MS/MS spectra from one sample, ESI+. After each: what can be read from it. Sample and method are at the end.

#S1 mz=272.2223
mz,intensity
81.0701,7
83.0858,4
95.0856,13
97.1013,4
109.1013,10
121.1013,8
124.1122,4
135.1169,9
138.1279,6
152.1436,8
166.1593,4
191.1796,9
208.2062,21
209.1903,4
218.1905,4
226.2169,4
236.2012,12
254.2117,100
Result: C15H30NO3+; most likely C15H29NO3 as [M+H]+. No structure assigned. RT = 517 s.
Possible structures for C15H29NO3 [M+H]+ (probability): 15-amino-15-oxopentadecanoic acid, NC(=O)CCCCCCCCCCCCCC(=O)O (in silico) (0.16) | other (0.84)

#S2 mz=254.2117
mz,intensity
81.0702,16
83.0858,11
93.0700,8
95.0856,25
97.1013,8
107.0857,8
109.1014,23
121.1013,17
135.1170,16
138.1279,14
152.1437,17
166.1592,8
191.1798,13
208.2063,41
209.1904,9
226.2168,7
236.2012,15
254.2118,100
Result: Composition C15H28NO2+; not identified further. RT = 518 s

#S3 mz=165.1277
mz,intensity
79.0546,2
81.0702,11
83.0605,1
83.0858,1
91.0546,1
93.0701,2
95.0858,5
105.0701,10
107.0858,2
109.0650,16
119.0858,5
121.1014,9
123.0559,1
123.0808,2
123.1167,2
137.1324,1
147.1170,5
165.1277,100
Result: Composition C11H17O+; not identified further. RT = 521 s

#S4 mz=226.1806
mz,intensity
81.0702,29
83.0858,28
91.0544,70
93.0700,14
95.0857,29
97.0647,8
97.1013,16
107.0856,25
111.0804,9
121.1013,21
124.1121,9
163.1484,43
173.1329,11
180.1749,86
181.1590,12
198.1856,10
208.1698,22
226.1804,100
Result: Level 3: related to the [M+H-H2O]+ ion of Brassylic acid, O=C(O)CCCCCCCCCCCC(=O)O, with +HN -O (-0.9840 Da). 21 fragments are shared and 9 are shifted. That gives C13H24NO2+. The formula is firmer than the structure. RT = 535 s

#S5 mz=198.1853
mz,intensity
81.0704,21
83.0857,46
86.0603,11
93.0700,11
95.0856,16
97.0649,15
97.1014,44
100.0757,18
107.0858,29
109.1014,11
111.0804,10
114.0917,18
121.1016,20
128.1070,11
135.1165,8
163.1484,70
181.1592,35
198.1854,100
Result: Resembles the [M+H-H2O]+ spectrum of 3-hydroxylauric acid (CCCCCCCCCC(O)CC(=O)O, m/z 199.1693); the precursor differs by +HN -O. (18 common, 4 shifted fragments) That gives C12H24NO+. Suggests O replaced by NH (such as acid to amide). RT = 536 s

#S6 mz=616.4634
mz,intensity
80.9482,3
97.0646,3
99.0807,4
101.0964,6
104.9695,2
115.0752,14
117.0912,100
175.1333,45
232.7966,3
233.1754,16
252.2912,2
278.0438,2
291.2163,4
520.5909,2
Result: [M+NH4]+ of C30H62O11: PPG (10), CC(O)COC(C)COC(C)COC(C)COC(C)COC(C)COC(C)COC(C)COC(C)COC(C)CO, or an isomer much like it. Likely class: Organooxygen compounds. RT = 537 s.
Possible structures for C30H62O11 [M+NH4]+ (probability): PPG (10), CC(O)COC(C)COC(C)COC(C)COC(C)COC(C)COC(C)COC(C)COC(C)COC(C)CO (0.48) | CC(O)COC(C)COC(C)COC(C)COC(C)COCC(C)OCC(C)OCC(C)OCC(C)OCC(C)O (0.10) | other (0.42)

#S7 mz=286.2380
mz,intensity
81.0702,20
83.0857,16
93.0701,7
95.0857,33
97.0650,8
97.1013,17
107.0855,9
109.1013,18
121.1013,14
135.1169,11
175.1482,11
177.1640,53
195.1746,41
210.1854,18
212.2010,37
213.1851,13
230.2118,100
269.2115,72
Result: Composition C16H32NO3+; not identified further. RT = 545 s

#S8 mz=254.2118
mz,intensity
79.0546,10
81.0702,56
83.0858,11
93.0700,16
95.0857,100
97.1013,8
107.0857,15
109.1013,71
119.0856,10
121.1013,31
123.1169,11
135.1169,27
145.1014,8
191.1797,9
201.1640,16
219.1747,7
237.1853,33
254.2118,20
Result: Composition C15H28NO2+; not identified further. RT = 547 s

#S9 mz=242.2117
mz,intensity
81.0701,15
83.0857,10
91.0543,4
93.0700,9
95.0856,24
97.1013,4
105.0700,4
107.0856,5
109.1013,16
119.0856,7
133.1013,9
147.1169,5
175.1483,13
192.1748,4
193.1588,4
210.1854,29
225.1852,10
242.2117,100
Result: Composition C14H28NO2+; not identified further. RT = 551 s

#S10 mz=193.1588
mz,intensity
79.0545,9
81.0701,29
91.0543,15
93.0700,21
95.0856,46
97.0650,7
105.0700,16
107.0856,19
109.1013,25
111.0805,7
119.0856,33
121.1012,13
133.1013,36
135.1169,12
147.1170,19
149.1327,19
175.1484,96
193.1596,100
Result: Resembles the [M+H-H2O]+ spectrum of FA 14:1 (m/z 209.1900); the precursor differs by -CH4. 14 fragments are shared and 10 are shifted. That gives C13H21O+. Treat the relationship as a lead only. RT = 552 s

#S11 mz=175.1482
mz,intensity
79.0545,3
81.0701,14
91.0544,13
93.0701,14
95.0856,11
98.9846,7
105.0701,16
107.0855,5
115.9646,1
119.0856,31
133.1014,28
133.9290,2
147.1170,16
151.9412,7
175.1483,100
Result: Composition C13H19+; not identified further. May be an in-source fragment. RT = 553 s

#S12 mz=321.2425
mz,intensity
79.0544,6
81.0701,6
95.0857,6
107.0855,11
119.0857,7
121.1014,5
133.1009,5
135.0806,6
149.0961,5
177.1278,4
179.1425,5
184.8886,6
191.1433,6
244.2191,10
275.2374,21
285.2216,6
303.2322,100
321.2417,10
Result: C20H33O3+; most likely C20H32O3 as [M+H]+. No structure assigned. RT = 554 s.
Possible structures for C20H32O3 [M+H]+ (probability): 12,15-Epoxy-13,14-dimethyloctadeca-12,14,16-trienoic acid, CC=Cc1oc(CCCCCCCCCCC(=O)O)c(C)c1C (0.33) | 6-Oxocativic acid, CC1=CC(=O)C2C(C)(C)CCCC2(C)C1CCC(C)CC(=O)O (0.06) | other (0.61)

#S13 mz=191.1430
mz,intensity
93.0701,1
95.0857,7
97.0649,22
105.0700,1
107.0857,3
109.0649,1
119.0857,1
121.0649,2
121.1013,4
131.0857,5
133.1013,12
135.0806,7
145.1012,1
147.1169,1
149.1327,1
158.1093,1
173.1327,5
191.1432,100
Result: C13H19O+; most likely C13H18O as [M+H]+. No structure assigned. RT = 559 s.
Possible structures for C13H18O [M+H]+ (probability): 4a,5,6-trimethyl-3,4,5,6-tetrahydronaphthalen-2-one, CC1C=CC2=CC(=O)CCC2(C)C1C (0.11) | 4a,6,6-trimethyl-4,5-dihydro-3H-naphthalen-2-one, CC1(C)C=CC2=CC(=O)CCC2(C)C1 (0.11) | other (0.78)

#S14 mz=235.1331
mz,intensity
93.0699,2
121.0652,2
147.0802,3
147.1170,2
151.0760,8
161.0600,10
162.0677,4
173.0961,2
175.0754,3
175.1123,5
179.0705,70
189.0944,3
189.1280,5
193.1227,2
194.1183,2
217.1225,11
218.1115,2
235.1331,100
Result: Composition C14H19O3+; not identified further. RT = 562 s

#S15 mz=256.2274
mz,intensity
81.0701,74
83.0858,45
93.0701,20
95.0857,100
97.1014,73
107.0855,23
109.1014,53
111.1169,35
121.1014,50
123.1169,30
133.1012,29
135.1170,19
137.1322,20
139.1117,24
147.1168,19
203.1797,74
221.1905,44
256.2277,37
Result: Composition C15H30NO2+; not identified further. RT = 568 s

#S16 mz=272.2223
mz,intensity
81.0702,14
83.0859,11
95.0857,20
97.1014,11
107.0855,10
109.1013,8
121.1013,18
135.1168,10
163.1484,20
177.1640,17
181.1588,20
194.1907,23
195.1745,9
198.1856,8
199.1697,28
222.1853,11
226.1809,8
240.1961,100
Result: Composition C15H30NO3+; not identified further. RT = 568 s

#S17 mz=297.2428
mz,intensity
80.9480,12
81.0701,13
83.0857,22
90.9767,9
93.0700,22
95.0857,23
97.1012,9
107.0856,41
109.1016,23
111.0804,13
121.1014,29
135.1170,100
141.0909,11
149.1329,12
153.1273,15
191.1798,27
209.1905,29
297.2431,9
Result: Composition C18H33O3+; not identified further. RT = 572 s

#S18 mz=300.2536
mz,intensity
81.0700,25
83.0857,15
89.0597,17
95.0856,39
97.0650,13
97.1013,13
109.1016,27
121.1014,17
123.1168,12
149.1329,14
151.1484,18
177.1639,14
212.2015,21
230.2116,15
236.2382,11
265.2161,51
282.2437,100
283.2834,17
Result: Composition C17H34NO3+; not identified further. RT = 577 s

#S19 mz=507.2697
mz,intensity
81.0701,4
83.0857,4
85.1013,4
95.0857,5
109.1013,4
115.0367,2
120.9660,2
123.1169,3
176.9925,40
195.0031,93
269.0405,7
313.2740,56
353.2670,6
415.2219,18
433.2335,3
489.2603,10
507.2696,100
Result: Lipid LPG 16:0 (C22H45O9P, [M+Na]+); chains and positions are not fixed. RT = 578 s

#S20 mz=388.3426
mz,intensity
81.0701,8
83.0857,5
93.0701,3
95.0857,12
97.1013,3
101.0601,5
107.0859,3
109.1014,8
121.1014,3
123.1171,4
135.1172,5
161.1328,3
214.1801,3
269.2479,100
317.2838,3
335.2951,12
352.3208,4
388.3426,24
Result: Ion formula probably C22H46NO4+. RT = 582 s

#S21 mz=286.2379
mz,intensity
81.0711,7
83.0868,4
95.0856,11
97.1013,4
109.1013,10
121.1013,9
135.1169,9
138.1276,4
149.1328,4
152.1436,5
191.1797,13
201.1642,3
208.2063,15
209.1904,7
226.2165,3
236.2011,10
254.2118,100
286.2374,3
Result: Composition C16H32NO3+; not identified further. RT = 592 s

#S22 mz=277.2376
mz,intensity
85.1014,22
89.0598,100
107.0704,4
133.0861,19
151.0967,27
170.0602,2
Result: Composition C15H33O4+; not identified further. Likely class: Organooxygen compounds. RT = 593 s

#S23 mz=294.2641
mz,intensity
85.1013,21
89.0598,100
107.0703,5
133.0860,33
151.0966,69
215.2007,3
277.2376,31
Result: C15H36NO4+; most likely C15H32O4 as [M+NH4]+. No structure assigned. Likely class: Organooxygen compounds. RT = 594 s.
Possible structures for C15H32O4 [M+NH4]+ (probability): 2-[2-(2-nonoxyethoxy)ethoxy]ethanol, CCCCCCCCCOCCOCCOCCO (0.45) | 2-[2-[2-(7-methyloctoxy)ethoxy]ethoxy]ethanol, CC(C)CCCCCCOCCOCCOCCO (0.04) | other (0.51)

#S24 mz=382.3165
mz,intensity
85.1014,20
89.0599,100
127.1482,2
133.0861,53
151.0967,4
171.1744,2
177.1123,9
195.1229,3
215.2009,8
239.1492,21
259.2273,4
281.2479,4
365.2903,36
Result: C19H44NO6+; most likely C19H40O6 as [M+NH4]+. No structure assigned. Likely class: Organooxygen compounds. RT = 594 s.
Possible structures for C19H40O6 [M+NH4]+ (probability): 3,6,9,12,15-Pentaoxatetracosan-1-ol, CCCCCCCCCOCCOCCOCCOCCOCCO (0.30) | CC(C)CCCCCCOCCOCCOCCOCCOCCO (0.05) | CCCCCC(C)CCOCCOCCOCCOCCOCCO (0.03) | other (0.62)

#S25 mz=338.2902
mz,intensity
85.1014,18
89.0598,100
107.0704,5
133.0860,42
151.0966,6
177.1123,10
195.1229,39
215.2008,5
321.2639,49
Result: C17H40NO5+; most likely C17H36O5 as [M+NH4]+. No structure assigned. Likely class: Organooxygen compounds. RT = 594 s.
Possible structures for C17H36O5 [M+NH4]+ (probability): 2-[2-[2-(2-nonoxyethoxy)ethoxy]ethoxy]ethanol, CCCCCCCCCOCCOCCOCCOCCO (0.34) | 2-[2-[2-[2-(7-methyloctoxy)ethoxy]ethoxy]ethoxy]ethanol, CC(C)CCCCCCOCCOCCOCCOCCO (0.06) | other (0.60)

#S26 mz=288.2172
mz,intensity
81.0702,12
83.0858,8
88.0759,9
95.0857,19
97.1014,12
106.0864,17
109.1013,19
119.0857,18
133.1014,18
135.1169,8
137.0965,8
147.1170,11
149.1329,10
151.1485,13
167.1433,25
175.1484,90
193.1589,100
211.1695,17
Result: Composition C15H30NO4+; not identified further. RT = 600 s

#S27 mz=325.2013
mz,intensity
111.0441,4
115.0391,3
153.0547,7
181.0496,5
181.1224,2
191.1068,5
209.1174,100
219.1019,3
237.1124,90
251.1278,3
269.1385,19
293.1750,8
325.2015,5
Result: Ion formula probably C18H29O5+. RT = 601 s

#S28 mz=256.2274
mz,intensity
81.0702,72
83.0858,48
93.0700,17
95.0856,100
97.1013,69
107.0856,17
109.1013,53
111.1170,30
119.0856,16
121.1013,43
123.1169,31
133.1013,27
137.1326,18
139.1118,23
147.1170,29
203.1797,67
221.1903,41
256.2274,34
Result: Composition C15H30NO2+; not identified further. RT = 602 s

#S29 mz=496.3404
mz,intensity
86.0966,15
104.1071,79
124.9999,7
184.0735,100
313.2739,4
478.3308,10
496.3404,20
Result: LPC 16:0, C24H50NO7P, [M+H]+; lysophosphatidylcholine by its class-specific fragments. RT = 604 s

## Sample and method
Source given for the study: Ocean Environmental Samples
Acquired on: Q Exactive
Method: Q Exactive
Study: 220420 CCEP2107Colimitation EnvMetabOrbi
Keywords: Ocean
